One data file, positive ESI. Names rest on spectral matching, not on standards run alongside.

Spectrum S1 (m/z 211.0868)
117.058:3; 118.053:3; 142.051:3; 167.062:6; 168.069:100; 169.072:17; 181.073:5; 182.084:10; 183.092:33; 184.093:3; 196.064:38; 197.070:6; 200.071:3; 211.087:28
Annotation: Neutral formula C13H10N2O ([M+H]+); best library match Pyocyanin, SMILES Cn1c2cccc(=O)c-2nc2ccccc21. Compound class: Organoheterocyclic compounds > Diazanaphthalenes. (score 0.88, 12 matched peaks). Eluted at 2.3 min.
Fragment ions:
- 168.069 = C11H8N2+•
- 182.084 = C12H10N2+•
- 183.092 = C12H11N2+ (CO lost)
- 196.064 = C12H8N2O+•
- 197.070 = C12H9N2O+ (CH2 lost)
- 211.087 = precursor

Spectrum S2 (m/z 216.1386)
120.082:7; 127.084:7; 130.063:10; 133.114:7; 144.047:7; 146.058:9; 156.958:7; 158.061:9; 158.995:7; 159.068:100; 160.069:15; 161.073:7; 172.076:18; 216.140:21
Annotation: Ion C14H18NO+, likely [M+H]+ of C14H17NO; structure open. Class: Quinolines and derivatives. Estimated probability 0.96. Eluted at 4.2 min.
Ranked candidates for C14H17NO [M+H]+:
- Pseudane V, CCCCCc1cc(=O)c2ccccc2[nH]1 14%
- 2-isopentylquinoline-4-one, CC(C)CCc1cc(=O)c2ccccc2[nH]1 4%
- something else 82%
Fragment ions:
- 159.068 = C10H9NO+•
- 172.076 = C11H10NO+ (C3H8 lost)
- 216.140 = precursor

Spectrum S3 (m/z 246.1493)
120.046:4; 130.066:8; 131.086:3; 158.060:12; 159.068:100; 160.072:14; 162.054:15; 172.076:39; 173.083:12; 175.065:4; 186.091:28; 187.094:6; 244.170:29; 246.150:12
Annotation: Ion C15H20NO2+, likely [M+H]+ of C15H19NO2; structure open. Class: Quinolines and derivatives. Estimated probability 0.93. Eluted at 4.8 min.
Ranked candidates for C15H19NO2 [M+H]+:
- 2-hexyl-1-hydroxyquinolin-4-one, CCCCCCc1cc(=O)c2ccccc2n1O 46%
- 1-hydroxy-2-methyl-3-pentylquinolin-4-one, CCCCCc1c(C)n(O)c2ccccc2c1=O 4%
- something else 50%
Fragment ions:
- 130.066 = C9H8N+ (C6H12O2 lost)
- 158.060 = C10H8NO+ (C5H12O lost)
- 159.068 = C10H9NO+•
- 162.054 = C9H8NO2+ (C6H12 lost)
- 172.076 = C11H10NO+ (C4H10O lost)
- 173.083 = C11H11NO+•
- 186.091 = C12H12NO+ (C3H8O lost)
- 246.150 = precursor

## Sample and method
Source given for the study: Pseudomonas aeruginosa group
Mass spectrometer: maXis
Setting: pH 8
Health: cystic fibrosis
Material: sputum culture in artificial CF medium
Study: WinCF pH Experiments
Keywords: cystic fibrosis
